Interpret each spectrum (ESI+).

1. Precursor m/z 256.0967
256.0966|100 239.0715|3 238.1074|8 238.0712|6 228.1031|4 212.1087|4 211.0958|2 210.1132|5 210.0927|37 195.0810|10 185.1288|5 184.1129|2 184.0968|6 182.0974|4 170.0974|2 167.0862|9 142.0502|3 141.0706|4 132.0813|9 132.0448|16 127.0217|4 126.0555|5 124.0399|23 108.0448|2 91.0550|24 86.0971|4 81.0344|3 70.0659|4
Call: The ion is C15H14NO3+. (p = 1.00). tR 405 s.
Peak formulas, by exact mass: 70.0659 C4H8N+ (loss of C11H6O3) | 81.0344 C5H5O+ (loss of C10H9NO2) | 91.0550 C7H7+ (loss of C8H7NO3) | 108.0448 C6H6NO+ (loss of C9H8O2) | 124.0399 C6H6NO2+ (loss of C9H8O) | 126.0555 C6H8NO2+ (loss of C9H6O) | 132.0448 C8H6NO+ (loss of C7H8O2) | 132.0813 C9H10N+ (loss of C6H4O3) | 141.0706 C11H9+ (loss of C4H5NO3) | 142.0502 C6H8NO3+ (loss of C9H6) | 167.0862 C13H11+ (loss of C2H3NO3) | 170.0974 C12H12N+ (loss of C3H2O3) | 182.0974 C13H12N+ (loss of C2H2O3) | 184.1129 C13H14N+ (loss of C2O3) | 195.0810 C14H11O+ (loss of CH3NO2) | 210.0927 C14H12NO+ (loss of CH2O2) | 212.1087 C14H14NO+ (loss of CO2) | 228.1031 C14H14NO2+ (loss of CO) | 239.0715 C15H11O3+ (loss of NH3) | 256.0966 C15H14NO3+ precursor

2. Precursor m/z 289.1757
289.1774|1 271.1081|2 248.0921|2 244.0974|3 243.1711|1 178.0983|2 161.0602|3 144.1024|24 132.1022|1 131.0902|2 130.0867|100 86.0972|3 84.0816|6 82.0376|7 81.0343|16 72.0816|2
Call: C13H25N2O5+; most likely C13H24N2O5 as [M+H]+. No structure assigned. Class: Carboxylic acids and derivatives. (p = 0.96). tR 405 s.
Peak formulas, by exact mass: 81.0343 C5H5O+ | 84.0816 C5H10N+ | 130.0867 C6H12NO2+ (loss of C7H13NO3) | 144.1024 C7H14NO2+ (loss of C6H11NO3) | 289.1774 C13H25N2O5+ precursor

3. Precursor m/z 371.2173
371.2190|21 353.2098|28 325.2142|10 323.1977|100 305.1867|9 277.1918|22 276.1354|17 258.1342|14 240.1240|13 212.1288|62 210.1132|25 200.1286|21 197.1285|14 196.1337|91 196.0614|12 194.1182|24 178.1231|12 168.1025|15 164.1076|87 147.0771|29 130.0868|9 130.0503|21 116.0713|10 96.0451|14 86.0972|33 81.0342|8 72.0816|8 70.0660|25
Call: Tentative composition C18H31N2O6+. (p = 0.78). tR 405 s.
Peak formulas, by exact mass: 70.0660 C4H8N+ | 72.0816 C4H10N+ | 81.0342 C5H5O+ | 86.0972 C5H12N+ | 96.0451 C5H6NO+ | 116.0713 C5H10NO2+ | 130.0503 C5H8NO3+ | 130.0868 C6H12NO2+ | 147.0771 C5H11N2O3+ | 164.1076 C10H14NO+ | 168.1025 C9H14NO2+ | 178.1231 C11H16NO+ (loss of C7H15NO5) | 194.1182 C11H16NO2+ (loss of C7H15NO4) | 196.0614 C9H10NO4+ (loss of C9H21NO2) | 196.1337 C11H18NO2+ (loss of C7H13NO4) | 197.1285 C10H17N2O2+ (loss of C8H14O4) | 200.1286 C10H18NO3+ (loss of C8H13NO3) | 210.1132 C11H16NO3+ (loss of C7H15NO3) | 212.1288 C11H18NO3+ (loss of C7H13NO3) | 240.1240 C12H18NO4+ (loss of C6H13NO2) | 258.1342 C12H20NO5+ (loss of C6H11NO) | 277.1918 C16H25N2O2+ (loss of C2H6O4) | 305.1867 C17H25N2O3+ (loss of CH6O3) | 323.1977 C17H27N2O4+ (loss of CH4O2) | 325.2142 C17H29N2O4+ (loss of CH2O2) | 353.2098 C18H29N2O5+ (loss of H2O) | 371.2190 C18H31N2O6+ precursor

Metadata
Source given for the study: cereal vinegar sediment (food)
Acquired on: Q Exactive HF-X
Study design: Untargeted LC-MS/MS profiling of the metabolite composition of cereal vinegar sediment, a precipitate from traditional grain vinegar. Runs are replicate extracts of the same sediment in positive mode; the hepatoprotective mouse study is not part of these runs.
Method: positive mode, HSS T3, Q Exactive HF-X
Material: cereal vinegar sediment
Extract: 80% methanol
Project: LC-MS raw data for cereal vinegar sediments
